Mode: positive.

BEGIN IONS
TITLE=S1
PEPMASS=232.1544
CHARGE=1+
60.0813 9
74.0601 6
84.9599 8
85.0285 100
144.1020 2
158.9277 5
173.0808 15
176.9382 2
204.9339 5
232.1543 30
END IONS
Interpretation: [M+H]+ of CAR 4:0, C11H21NO4 (rule-based lipid annotation). Branching and the place of the chain on the backbone are not determined. Retention 34 s.
Assigned peaks: 60.0813 C3H10N+ | 74.0601 C3H8NO+ | 85.0285 C4H5O2+ | 173.0808 C8H13O4+ (loss of C3H9N) | 232.1543 C11H22NO4+ precursor

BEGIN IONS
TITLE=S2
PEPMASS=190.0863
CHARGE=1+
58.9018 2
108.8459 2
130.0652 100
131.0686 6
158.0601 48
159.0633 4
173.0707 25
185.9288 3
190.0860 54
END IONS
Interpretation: C11H12NO2+; most likely C11H11NO2 as [M+H]+. No structure assigned. Retention 45 s.
Assigned peaks: 130.0652 C9H8N+ (loss of C2H4O2) | 158.0601 C10H8NO+ (loss of CH4O) | 190.0860 C11H12NO2+ precursor

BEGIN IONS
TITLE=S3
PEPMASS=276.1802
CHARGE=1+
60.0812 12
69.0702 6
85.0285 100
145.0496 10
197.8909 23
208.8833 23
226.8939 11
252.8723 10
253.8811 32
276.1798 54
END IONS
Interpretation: Lipid: CAR 6:0;O (C13H25NO5, [M+H]+). Retention 45 s.
Assigned peaks: 60.0812 C3H10N+ | 69.0702 C5H9+ | 85.0285 C4H5O2+ | 145.0496 C6H9O4+ | 276.1798 C13H26NO5+ precursor

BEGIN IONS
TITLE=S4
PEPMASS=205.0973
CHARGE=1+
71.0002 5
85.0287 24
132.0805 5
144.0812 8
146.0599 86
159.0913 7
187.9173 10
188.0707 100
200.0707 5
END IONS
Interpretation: Tryptophan, C11H12N2O2, [M+H]+, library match (level 2). SMILES NC(Cc1c[nH]c2ccccc12)C(=O)O The spectrum does not separate it from O=C(O)CNCc1c[nH]c2ccccc12. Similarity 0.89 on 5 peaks. Retention 49 s.
Assigned peaks: 132.0805 C9H10N+ (loss of C2H3NO2) | 144.0812 C10H10N+ (loss of CH3NO2) | 146.0599 C9H8NO+ (loss of C2H5NO) | 159.0913 C10H11N2+ (loss of CH2O2) | 188.0707 C11H10NO2+ (loss of NH3)

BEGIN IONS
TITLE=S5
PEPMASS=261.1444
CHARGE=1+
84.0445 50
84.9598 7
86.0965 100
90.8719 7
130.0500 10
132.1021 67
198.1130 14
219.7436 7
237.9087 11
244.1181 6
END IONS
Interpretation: gamma-Glutamylleucine, C11H20N2O5, [M+H]+, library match (level 2). SMILES CC(C)CC(N=C(O)CCC(N)C(=O)O)C(=O)O No standard was run, so an isomer is possible. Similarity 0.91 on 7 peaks. Retention 61 s.
Assigned peaks: 84.0445 C4H6NO+ | 86.0965 C5H12N+ | 130.0500 C5H8NO3+ | 132.1021 C6H14NO2+ | 198.1130 C10H16NO3+ (loss of CH5NO2) | 244.1181 C11H18NO5+ (loss of NH3)

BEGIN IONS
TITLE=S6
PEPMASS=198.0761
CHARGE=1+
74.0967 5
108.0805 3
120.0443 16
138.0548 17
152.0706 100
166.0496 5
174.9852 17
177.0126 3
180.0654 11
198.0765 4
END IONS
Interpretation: C9H12NO4+; most likely C9H11NO4 as [M+H]+. No structure assigned. Retention 109 s.
Assigned peaks: 120.0443 C7H6NO+ (loss of C2H6O3) | 138.0548 C7H8NO2+ (loss of C2H4O2) | 152.0706 C8H10NO2+ (loss of CH2O2) | 166.0496 C8H8NO3+ (loss of CH4O) | 180.0654 C9H10NO3+ (loss of H2O) | 198.0765 C9H12NO4+ precursor

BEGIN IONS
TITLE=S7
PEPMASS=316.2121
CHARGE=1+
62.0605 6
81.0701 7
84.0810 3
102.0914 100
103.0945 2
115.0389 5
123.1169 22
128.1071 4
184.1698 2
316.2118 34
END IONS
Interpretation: C16H30NO5+; most likely C16H29NO5 as [M+H]+. No structure assigned. Retention 119 s.
Structure candidates for C16H29NO5 [M+H]+, most likely first: COC(=O)CCC(=O)OCCN1C(C)(C)CC(O)CC1(C)C: 11% | CC1(C)CC(OC(=O)CCCC(=O)O)CC(C)(C)N1CCO (in silico): 3% | COC(=O)CCC(=O)OC1CC(C)(C)N(CCO)C(C)(C)C1 (in silico): 3% | none of these: 83%
Assigned peaks: 62.0605 C2H8NO+ | 81.0701 C6H9+ | 102.0914 C5H12NO+ | 115.0389 C5H7O3+ | 123.1169 C9H15+ | 316.2118 C16H30NO5+ precursor

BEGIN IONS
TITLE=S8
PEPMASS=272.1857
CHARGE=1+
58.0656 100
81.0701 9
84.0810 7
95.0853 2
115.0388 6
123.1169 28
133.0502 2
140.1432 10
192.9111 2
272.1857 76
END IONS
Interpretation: C14H26NO4+; most likely C14H25NO4 as [M+H]+. No structure assigned. Class: Fatty Acyls. Retention 131 s.
Structure candidates for C14H25NO4 [M+H]+, most likely first: COC(=O)CCC(=O)OC1CC(C)(C)NC(C)(C)C1: 25% | CC1(C)CC(OC(=O)CCCC(=O)O)CC(C)(C)N1: 23% | CC(CC(=O)OC1CC(C)(C)NC(C)(C)C1)C(=O)O: 4% | none of these: 48%
Assigned peaks: 58.0656 C3H8N+ | 81.0701 C6H9+ | 84.0810 C5H10N+ | 115.0388 C5H7O3+ | 123.1169 C9H15+ | 140.1432 C9H18N+ | 272.1857 C14H26NO4+ precursor

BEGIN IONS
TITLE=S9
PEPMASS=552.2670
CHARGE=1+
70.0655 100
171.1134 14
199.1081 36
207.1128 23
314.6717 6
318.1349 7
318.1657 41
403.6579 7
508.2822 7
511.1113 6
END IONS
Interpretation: C25H38N5O9+; most likely C25H37N5O9 as [M+H]+. No structure assigned. Class: Polypeptides. Retention 137 s.
Structure candidates for C25H37N5O9 [M+H]+, most likely first: CC(O)C(NC(=O)C(NC(=O)C1CCCN1C(=O)C(Cc1ccccc1)NC(=O)C(N)CO)C(C)O)C(=O)O (in silico): 20% | none of these: 80%
Assigned peaks: 70.0655 C4H8N+ | 171.1134 C8H15N2O2+ | 199.1081 C9H15N2O3+ | 207.1128 C11H15N2O2+ | 318.1349 C17H20NO5+ | 318.1657 C13H24N3O6+

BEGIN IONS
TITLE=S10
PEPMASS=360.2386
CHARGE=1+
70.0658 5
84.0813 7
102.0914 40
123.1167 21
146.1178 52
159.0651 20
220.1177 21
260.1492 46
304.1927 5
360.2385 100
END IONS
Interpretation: C18H34NO6+; most likely C18H33NO6 as [M+H]+. No structure assigned. Retention 144 s.
Structure candidates for C18H33NO6 [M+H]+, most likely first: COC(=O)CCC(=O)OCCOCCN1C(C)(C)CC(O)CC1(C)C (in silico): 13% | COC(=O)CCC(=O)OC1CC(C)(C)N(OCC(C)(C)O)C(C)(C)C1: 7% | none of these: 80%
Assigned peaks: 70.0658 C4H8N+ | 84.0813 C5H10N+ | 102.0914 C5H12NO+ | 123.1167 C9H15+ | 146.1178 C7H16NO2+ | 159.0651 C7H11O4+ | 220.1177 C9H18NO5+ | 260.1492 C12H22NO5+ | 360.2385 C18H34NO6+ precursor

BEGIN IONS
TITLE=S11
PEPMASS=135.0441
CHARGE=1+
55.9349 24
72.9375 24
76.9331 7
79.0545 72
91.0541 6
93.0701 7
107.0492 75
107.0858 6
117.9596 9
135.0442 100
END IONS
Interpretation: Ion formula C8H7O2+; adduct and structure open. May be an in-source fragment. Retention 145 s.
Assigned peaks: 79.0545 C6H7+ (loss of C2O2) | 91.0541 C7H7+ (loss of CO2) | 107.0492 C7H7O+ (loss of CO)

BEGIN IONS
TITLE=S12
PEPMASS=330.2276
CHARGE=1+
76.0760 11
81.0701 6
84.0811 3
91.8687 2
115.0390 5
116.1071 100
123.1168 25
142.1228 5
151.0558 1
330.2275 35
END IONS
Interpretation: C17H32NO5+; most likely C17H31NO5 as [M+H]+. No structure assigned. Class: Fatty Acyls. Retention 153 s.
Structure candidates for C17H31NO5 [M+H]+, most likely first: COCCN1C(C)(C)CC(OC(=O)CCCC(=O)O)CC1(C)C (in silico): 9% | COCCN1C(C)(C)CC(OC(=O)CCC(=O)OC)CC1(C)C (in silico): 6% | none of these: 85%
Assigned peaks: 76.0760 C3H10NO+ | 81.0701 C6H9+ | 115.0390 C5H7O3+ | 116.1071 C6H14NO+ | 123.1168 C9H15+ | 142.1228 C8H16NO+ | 330.2275 C17H32NO5+ precursor

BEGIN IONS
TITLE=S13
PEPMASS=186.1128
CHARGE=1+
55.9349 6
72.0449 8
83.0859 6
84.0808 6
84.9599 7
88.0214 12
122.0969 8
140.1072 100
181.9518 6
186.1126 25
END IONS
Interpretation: C9H16NO3+; most likely C9H15NO3 as [M+H]+. No structure assigned. Class: Carboxylic acids and derivatives. Retention 154 s.
Assigned peaks: 72.0449 C3H6NO+ | 83.0859 C6H11+ | 84.0808 C5H10N+ | 122.0969 C8H12N+ (loss of CH2O2 + H2O) | 140.1072 C8H14NO+ (loss of CH2O2) | 186.1126 C9H16NO3+ precursor

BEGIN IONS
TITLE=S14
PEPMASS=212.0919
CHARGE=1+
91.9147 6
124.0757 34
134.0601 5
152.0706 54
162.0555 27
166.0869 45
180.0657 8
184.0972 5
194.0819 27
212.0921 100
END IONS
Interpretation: C10H14NO4+; most likely C10H13NO4 as [M+H]+. No structure assigned. Retention 163 s.
Assigned peaks: 124.0757 C7H10NO+ (loss of C3H4O3) | 134.0601 C8H8NO+ (loss of C2H6O3) | 152.0706 C8H10NO2+ (loss of C2H4O2) | 162.0555 C9H8NO2+ (loss of CH6O2) | 166.0869 C9H12NO2+ (loss of CH2O2) | 180.0657 C9H10NO3+ (loss of CH4O) | 184.0972 C9H14NO3+ (loss of CO) | 194.0819 C10H12NO3+ (loss of H2O) | 212.0921 C10H14NO4+ precursor

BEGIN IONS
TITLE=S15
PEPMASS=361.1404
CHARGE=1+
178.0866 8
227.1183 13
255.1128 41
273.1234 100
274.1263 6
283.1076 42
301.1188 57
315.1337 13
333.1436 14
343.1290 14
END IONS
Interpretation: C18H21N2O6+; most likely C18H20N2O6 as [M+H]+. No structure assigned. Retention 170 s.
Structure candidates for C18H20N2O6 [M+H]+, most likely first: CC1=C(CCC(=O)O)C(=Cc2[nH]c(C=O)c(C)c2CCC(=O)O)NC1=O (in silico): 9% | Cc1c(-c2[nH]c(C=O)c(CCC(=O)O)c2C)[nH]c(C=O)c1CCC(=O)O (in silico): 3% | Cc1c(C=O)[nH]c(-c2[nH]c(C=O)c(C)c2CCC(=O)O)c1CCC(=O)O (in silico): 3% | none of these: 85%
Assigned peaks: 178.0866 C10H12NO2+ | 227.1183 C14H15N2O+ | 255.1128 C15H15N2O2+ | 273.1234 C15H17N2O3+ (loss of C3H4O3) | 283.1076 C16H15N2O3+ (loss of C2H6O3) | 301.1188 C16H17N2O4+ (loss of C2H4O2) | 315.1337 C17H19N2O4+ (loss of CH2O2) | 333.1436 C17H21N2O5+ (loss of CO) | 343.1290 C18H19N2O5+ (loss of H2O)

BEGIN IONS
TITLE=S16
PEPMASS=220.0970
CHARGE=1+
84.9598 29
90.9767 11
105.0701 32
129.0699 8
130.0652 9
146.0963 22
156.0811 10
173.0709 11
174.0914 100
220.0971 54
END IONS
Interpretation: Ion formula C12H14NO3+; adduct and structure open. Class: Carboxylic acids and derivatives. Retention 171 s.
Assigned peaks: 105.0701 C8H9+ | 129.0699 C10H9+ (loss of C2H5NO3) | 130.0652 C9H8N+ (loss of C3H6O3) | 146.0963 C10H12N+ (loss of C2H2O3) | 156.0811 C11H10N+ (loss of CH2O2 + H2O) | 174.0914 C11H12NO+ (loss of CH2O2) | 220.0971 C12H14NO3+ precursor

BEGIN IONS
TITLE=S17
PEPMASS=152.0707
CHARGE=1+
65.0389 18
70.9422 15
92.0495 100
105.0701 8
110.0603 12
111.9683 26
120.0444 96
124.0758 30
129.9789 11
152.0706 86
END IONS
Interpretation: Ion formula C8H10NO2+; adduct and structure open. Retention 173 s.
Assigned peaks: 65.0389 C5H5+ (loss of C3H5NO2) | 92.0495 C6H6N+ (loss of C2H4O2) | 110.0603 C6H8NO+ (loss of C2H2O) | 120.0444 C7H6NO+ (loss of CH4O) | 124.0758 C7H10NO+ (loss of CO) | 152.0706 C8H10NO2+ precursor

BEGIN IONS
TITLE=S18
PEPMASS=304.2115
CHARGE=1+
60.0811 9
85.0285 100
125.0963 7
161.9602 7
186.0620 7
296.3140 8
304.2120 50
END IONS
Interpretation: Level 3: CAR 8:0;O | C15H29NO5 | [M+H]+. Retention 175 s.
Assigned peaks: 60.0811 C3H10N+ | 85.0285 C4H5O2+ | 125.0963 C8H13O+ | 304.2120 C15H30NO5+ precursor

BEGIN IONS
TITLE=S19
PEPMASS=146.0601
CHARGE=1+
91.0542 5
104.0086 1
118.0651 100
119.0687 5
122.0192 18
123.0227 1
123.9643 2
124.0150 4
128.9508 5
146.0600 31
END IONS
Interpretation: Ion formula C9H8NO+; adduct and structure open. Class: Indoles and derivatives. Retention 176 s.
Assigned peaks: 91.0542 C7H7+ (loss of C2HNO) | 118.0651 C8H8N+ (loss of CO) | 146.0600 C9H8NO+ precursor

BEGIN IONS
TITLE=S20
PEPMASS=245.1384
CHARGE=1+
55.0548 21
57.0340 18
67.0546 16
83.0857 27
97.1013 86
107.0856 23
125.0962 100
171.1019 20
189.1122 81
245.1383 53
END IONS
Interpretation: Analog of Diethyl 2-methyl-3-oxosuccinate (CCOC(=O)C(=O)C(C)C(=O)OCC); mass difference +42.0470, +C3H6. Ion C12H21O5+, neutral C12H20O5. The scaffold is a hypothesis. Retention 179 s.
Assigned peaks: 55.0548 C4H7+ | 57.0340 C3H5O+ | 67.0546 C5H7+ | 83.0857 C6H11+ | 97.1013 C7H13+ | 107.0856 C8H11+ | 125.0962 C8H13O+ | 171.1019 C9H15O3+ (loss of C3H6O2) | 189.1122 C9H17O4+ (loss of C3H4O) | 245.1383 C12H21O5+ precursor

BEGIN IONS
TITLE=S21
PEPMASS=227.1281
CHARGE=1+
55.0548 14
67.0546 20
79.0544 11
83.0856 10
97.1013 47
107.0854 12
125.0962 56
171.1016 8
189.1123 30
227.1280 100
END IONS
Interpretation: Ion formula C12H19O4+; adduct and structure open. Retention 179 s.
Assigned peaks: 55.0548 C4H7+ | 67.0546 C5H7+ | 79.0544 C6H7+ | 83.0856 C6H11+ | 97.1013 C7H13+ | 107.0854 C8H11+ | 125.0962 C8H13O+ | 171.1016 C9H15O3+ (loss of C3H4O) | 189.1123 C9H17O4+ (loss of C3H2) | 227.1280 C12H19O4+ precursor

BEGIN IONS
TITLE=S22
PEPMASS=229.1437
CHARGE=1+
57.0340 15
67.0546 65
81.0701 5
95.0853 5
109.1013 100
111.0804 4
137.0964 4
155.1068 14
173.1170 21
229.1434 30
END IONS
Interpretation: C12H21O4+; most likely C12H20O4 as [M+H]+. No structure assigned. Retention 183 s.
Assigned peaks: 57.0340 C3H5O+ | 67.0546 C5H7+ | 81.0701 C6H9+ | 95.0853 C7H11+ | 109.1013 C8H13+ | 155.1068 C9H15O2+ (loss of C3H6O2) | 173.1170 C9H17O3+ (loss of C3H4O) | 229.1434 C12H21O4+ precursor

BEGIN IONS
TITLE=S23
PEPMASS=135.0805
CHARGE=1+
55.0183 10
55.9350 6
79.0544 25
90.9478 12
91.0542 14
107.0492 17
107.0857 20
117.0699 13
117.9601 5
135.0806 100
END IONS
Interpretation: Ion formula C9H11O+; adduct and structure open. Retention 186 s.
Assigned peaks: 55.0183 C3H3O+ (loss of C6H8) | 79.0544 C6H7+ (loss of C3H4O) | 91.0542 C7H7+ (loss of C2H4O) | 107.0492 C7H7O+ (loss of C2H4) | 107.0857 C8H11+ (loss of CO) | 117.0699 C9H9+ (loss of H2O) | 135.0806 C9H11O+ precursor

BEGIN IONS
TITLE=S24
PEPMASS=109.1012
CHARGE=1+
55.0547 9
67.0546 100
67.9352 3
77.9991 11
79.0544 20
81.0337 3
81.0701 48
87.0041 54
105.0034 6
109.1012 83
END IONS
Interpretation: Ion formula C8H13+; adduct and structure open. Retention 189 s.
Assigned peaks: 55.0547 C4H7+ (loss of C4H6) | 67.0546 C5H7+ (loss of C3H6) | 79.0544 C6H7+ (loss of C2H6) | 81.0701 C6H9+ (loss of C2H4) | 109.1012 C8H13+ precursor

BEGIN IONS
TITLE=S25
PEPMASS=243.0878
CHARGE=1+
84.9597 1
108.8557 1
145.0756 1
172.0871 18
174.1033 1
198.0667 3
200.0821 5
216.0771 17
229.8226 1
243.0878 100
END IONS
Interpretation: [M+H]+ of C12H10N4O2: lumichrome, Cc1cc2nc3[nH]c(=O)[nH]c(=O)c3nc2cc1C. Class: Pteridines and derivatives. Retention 191 s.
Structure candidates for C12H10N4O2 [M+H]+, most likely first: lumichrome, Cc1cc2nc3[nH]c(=O)[nH]c(=O)c3nc2cc1C: 94% | none of these: 6%
Assigned peaks: 172.0871 C10H10N3+ (loss of C2HNO2) | 198.0667 C11H8N3O+ (loss of CH3NO) | 200.0821 C11H10N3O+ (loss of HNCO) | 216.0771 C11H10N3O2+ (loss of HCN) | 243.0878 C12H11N4O2+ precursor

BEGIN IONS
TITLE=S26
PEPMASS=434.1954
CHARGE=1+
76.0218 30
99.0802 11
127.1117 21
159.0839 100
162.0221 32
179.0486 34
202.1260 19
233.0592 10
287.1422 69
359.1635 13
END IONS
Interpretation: C18H32N3O7S+; most likely C18H31N3O7S as [M+H]+. No structure assigned. Class: Carboxylic acids and derivatives. Retention 195 s.
Structure candidates for C18H31N3O7S [M+H]+, most likely first: CCCCCC(=O)CCSCC(NC(=O)CCC(N)C(=O)O)C(=O)NCC(=O)O (in silico): 21% | none of these: 79%
Assigned peaks: 76.0218 C2H6NS+ | 99.0802 C6H11O+ | 127.1117 C8H15O+ | 159.0839 C8H15OS+ | 162.0221 C5H8NO3S+ | 202.1260 C10H20NOS+ | 287.1422 C13H23N2O3S+ | 359.1635 C16H27N2O5S+ (loss of C2H5NO2)

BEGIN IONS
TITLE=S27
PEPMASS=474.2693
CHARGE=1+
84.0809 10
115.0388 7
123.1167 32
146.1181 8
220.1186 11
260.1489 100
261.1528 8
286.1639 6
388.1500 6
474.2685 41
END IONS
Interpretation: C23H40NO9+; most likely C23H39NO9 as [M+H]+. No structure assigned. Class: Carboxylic acids and derivatives. Retention 203 s.
Structure candidates for C23H39NO9 [M+H]+, most likely first: COC(=O)CCC(=O)OCCOCCN1C(C)(C)CC(OC(=O)CCC(=O)OC)CC1(C)C (in silico): 22% | none of these: 78%
Assigned peaks: 84.0809 C5H10N+ | 115.0388 C5H7O3+ | 123.1167 C9H15+ | 146.1181 C7H16NO2+ | 220.1186 C9H18NO5+ | 260.1489 C12H22NO5+ | 286.1639 C14H24NO5+ | 474.2685 C23H40NO9+ precursor

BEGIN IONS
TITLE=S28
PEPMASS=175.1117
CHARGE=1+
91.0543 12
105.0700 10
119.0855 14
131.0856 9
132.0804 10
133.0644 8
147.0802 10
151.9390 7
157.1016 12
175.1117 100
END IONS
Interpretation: Ion formula C12H15O+; adduct and structure open. Retention 208 s.
Assigned peaks: 91.0543 C7H7+ (loss of C5H8O) | 105.0700 C8H9+ (loss of C4H6O) | 119.0855 C9H11+ (loss of C3H4O) | 131.0856 C10H11+ (loss of C2H4O) | 133.0644 C9H9O+ (loss of C3H6) | 147.0802 C10H11O+ (loss of C2H4) | 157.1016 C12H13+ (loss of H2O) | 175.1117 C12H15O+ precursor

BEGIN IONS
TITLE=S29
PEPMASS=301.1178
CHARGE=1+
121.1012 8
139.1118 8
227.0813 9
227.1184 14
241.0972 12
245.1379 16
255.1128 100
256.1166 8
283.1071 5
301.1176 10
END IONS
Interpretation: C16H17N2O4+; most likely C16H16N2O4 as [M+H]+. No structure assigned. Retention 209 s.
Structure candidates for C16H16N2O4 [M+H]+, most likely first: C=CC1=C(C)C(=CC2=C(C)C(=CCC(=O)O)C(=O)N2)NC1=O (in silico): 5% | C=CC1=C(C)C(=O)NC1=CC1=C(C)C(=CCC(=O)O)C(=O)N1 (in silico): 5% | none of these: 90%
Assigned peaks: 121.1012 C9H13+ | 227.0813 C13H11N2O2+ (loss of C3H6O2) | 227.1184 C14H15N2O+ (loss of C2H2O3) | 241.0972 C14H13N2O2+ (loss of C2H4O2) | 255.1128 C15H15N2O2+ (loss of CH2O2) | 283.1071 C16H15N2O3+ (loss of H2O) | 301.1176 C16H17N2O4+ precursor

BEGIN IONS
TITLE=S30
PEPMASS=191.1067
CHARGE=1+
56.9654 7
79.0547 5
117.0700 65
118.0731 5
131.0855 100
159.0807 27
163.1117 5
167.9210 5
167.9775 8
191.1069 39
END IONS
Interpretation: Ion formula C12H15O2+; adduct and structure open. Retention 214 s.
Assigned peaks: 79.0547 C6H7+ | 117.0700 C9H9+ (loss of C3H6O2) | 131.0855 C10H11+ (loss of C2H4O2) | 159.0807 C11H11O+ (loss of CH4O) | 163.1117 C11H15O+ (loss of CO) | 191.1069 C12H15O2+ precursor

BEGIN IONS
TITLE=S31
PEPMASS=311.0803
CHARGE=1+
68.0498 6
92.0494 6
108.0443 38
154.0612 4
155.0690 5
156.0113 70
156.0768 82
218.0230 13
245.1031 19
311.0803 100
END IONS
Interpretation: [M+H]+, C12H14N4O4S, COc1cc(NS(=O)(=O)c2ccc(N)cc2)nc(OC)n1, Sulfadimethoxine [level 2] Ambiguous: Sulfadoxine (COc1ncnc(NS(=O)(=O)c2ccc(N)cc2)c1OC) fits too. Belongs to Benzenoids / Benzene and substituted derivatives. Retention 216 s.
Assigned peaks: 92.0494 C6H6N+ | 108.0443 C6H6NO+ | 154.0612 C6H8N3O2+ | 156.0113 C6H6NO2S+ | 156.0768 C6H10N3O2+ | 218.0230 C6H8N3O4S+ (loss of C6H7N) | 245.1031 C12H13N4O2+ (loss of H2O2S) | 311.0803 C12H15N4O4S+ precursor

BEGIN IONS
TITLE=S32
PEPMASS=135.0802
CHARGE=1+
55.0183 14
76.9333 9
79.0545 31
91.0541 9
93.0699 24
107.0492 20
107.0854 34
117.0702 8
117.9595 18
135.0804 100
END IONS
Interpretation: Ion formula C9H11O+; adduct and structure open. Retention 218 s.
Assigned peaks: 55.0183 C3H3O+ (loss of C6H8) | 79.0545 C6H7+ (loss of C3H4O) | 91.0541 C7H7+ (loss of C2H4O) | 93.0699 C7H9+ (loss of C2H2O) | 107.0492 C7H7O+ (loss of C2H4) | 107.0854 C8H11+ (loss of CO) | 117.0702 C9H9+ (loss of H2O) | 135.0804 C9H11O+ precursor

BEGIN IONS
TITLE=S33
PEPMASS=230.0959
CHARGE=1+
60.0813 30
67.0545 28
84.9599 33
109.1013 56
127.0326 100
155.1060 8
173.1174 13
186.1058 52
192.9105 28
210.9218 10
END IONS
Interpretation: Ion formula C9H16N3O2S+; adduct and structure open. Retention 218 s.
Assigned peaks: 60.0813 C3H10N+ | 67.0545 C5H7+ | 109.1013 C8H13+ | 127.0326 C5H7N2S+ | 186.1058 C8H16N3S+ (loss of CO2)

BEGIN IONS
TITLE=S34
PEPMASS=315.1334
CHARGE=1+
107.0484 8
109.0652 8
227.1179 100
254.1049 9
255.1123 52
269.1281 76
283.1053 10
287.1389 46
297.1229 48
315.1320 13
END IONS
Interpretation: C17H19N2O4+; most likely C17H18N2O4 as [M+H]+. No structure assigned. Retention 226 s.
Assigned peaks: 107.0484 C7H7O+ | 109.0652 C7H9O+ | 227.1179 C14H15N2O+ (loss of C3H4O3) | 255.1123 C15H15N2O2+ (loss of C2H4O2) | 269.1281 C16H17N2O2+ (loss of CH2O2) | 287.1389 C16H19N2O3+ (loss of CO) | 297.1229 C17H17N2O3+ (loss of H2O) | 315.1320 C17H19N2O4+ precursor

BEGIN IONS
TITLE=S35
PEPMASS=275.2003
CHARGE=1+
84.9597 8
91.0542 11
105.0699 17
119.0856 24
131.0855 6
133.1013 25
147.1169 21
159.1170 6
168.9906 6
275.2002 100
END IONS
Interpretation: Ion formula C18H27O2+; adduct and structure open. Class: Fatty Acyls. Retention 235 s.
Assigned peaks: 91.0542 C7H7+ | 105.0699 C8H9+ | 119.0856 C9H11+ | 131.0855 C10H11+ | 133.1013 C10H13+ | 147.1169 C11H15+ | 159.1170 C12H15+ | 275.2002 C18H27O2+ precursor

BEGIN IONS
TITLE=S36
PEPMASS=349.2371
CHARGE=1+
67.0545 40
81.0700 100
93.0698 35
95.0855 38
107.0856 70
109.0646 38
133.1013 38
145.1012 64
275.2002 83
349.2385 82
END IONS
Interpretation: Ion formula C21H33O4+; adduct and structure open. Retention 238 s.
Assigned peaks: 67.0545 C5H7+ | 81.0700 C6H9+ | 93.0698 C7H9+ | 95.0855 C7H11+ | 107.0856 C8H11+ | 109.0646 C7H9O+ | 133.1013 C10H13+ | 145.1012 C11H13+ | 275.2002 C18H27O2+ (loss of C3H6O2) | 349.2385 C21H33O4+ precursor

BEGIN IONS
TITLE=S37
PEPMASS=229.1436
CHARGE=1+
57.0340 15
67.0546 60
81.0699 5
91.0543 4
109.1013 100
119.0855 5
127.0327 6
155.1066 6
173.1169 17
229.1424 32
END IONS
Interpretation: C12H21O4+; most likely C12H20O4 as [M+H]+. No structure assigned. Retention 241 s.
Assigned peaks: 57.0340 C3H5O+ | 67.0546 C5H7+ | 81.0699 C6H9+ | 109.1013 C8H13+ | 119.0855 C9H11+ | 155.1066 C9H15O2+ (loss of C3H6O2) | 173.1169 C9H17O3+ (loss of C3H4O) | 229.1424 C12H21O4+ precursor

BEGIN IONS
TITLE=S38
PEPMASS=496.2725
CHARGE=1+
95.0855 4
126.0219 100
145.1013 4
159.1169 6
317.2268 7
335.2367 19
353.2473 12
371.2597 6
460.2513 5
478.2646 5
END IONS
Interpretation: C26H42NO6S+; most likely C26H41NO6S as [M+H]+. No structure assigned. Class: Steroids and steroid derivatives. Retention 242 s.
Assigned peaks: 95.0855 C7H11+ | 126.0219 C2H8NO3S+ | 145.1013 C11H13+ | 159.1169 C12H15+ | 317.2268 C24H29+ | 335.2367 C24H31O+ | 353.2473 C24H33O2+ | 460.2513 C26H38NO4S+ (loss of 2 H2O)

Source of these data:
Source: Mus musculus
Mass spectrometer: Q Exactive
Preparation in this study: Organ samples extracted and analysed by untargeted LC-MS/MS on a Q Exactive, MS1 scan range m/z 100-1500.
This injection: material: heart; sex: female
Dataset: ABX 3D Mouse Plates 22-28
Keywords: 3DMouse
